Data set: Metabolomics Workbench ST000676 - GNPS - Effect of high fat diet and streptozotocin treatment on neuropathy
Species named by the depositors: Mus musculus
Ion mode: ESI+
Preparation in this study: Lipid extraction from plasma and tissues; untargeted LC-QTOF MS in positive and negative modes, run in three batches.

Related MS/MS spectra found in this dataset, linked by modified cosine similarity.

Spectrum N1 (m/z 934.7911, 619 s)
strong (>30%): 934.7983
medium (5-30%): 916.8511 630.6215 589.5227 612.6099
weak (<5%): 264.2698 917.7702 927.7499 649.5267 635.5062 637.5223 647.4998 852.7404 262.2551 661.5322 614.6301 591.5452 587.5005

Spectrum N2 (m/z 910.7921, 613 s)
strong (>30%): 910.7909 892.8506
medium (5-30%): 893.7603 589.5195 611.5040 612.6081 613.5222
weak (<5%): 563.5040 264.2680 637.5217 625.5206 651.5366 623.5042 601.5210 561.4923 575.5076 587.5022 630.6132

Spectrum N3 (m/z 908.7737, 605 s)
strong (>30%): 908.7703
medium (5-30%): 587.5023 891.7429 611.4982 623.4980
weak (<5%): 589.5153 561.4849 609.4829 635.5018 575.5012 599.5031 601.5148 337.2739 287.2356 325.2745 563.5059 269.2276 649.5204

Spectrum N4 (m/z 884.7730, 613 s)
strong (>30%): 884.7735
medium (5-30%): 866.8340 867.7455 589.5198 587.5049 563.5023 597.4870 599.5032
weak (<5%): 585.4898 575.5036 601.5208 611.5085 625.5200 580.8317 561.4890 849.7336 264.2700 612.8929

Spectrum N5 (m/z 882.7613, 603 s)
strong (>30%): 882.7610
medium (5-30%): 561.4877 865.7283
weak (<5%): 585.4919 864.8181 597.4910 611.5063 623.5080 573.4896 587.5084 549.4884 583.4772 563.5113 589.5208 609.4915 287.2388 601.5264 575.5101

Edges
N2 = N4 +C2H2 (26.0190)
N4 = N5 +H2 (2.0117)
N1 = N2 +C2 (23.9990)
N3 = N5 +C2H2 (26.0124)

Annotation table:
N4: [M+NH4]+ of TG 53:5, C56H98O6 (rule-based lipid annotation).
N2: Lipid: TG 55:6 (C58H100O6, [M+NH4]+).
N5: triacylglycerol; TG 53:6; C56H96O6; [M+NH4]+.
N1: Level 4: C60H104NO6+.
N3: triacylglycerol; TG 55:7; C58H98O6; [M+NH4]+.
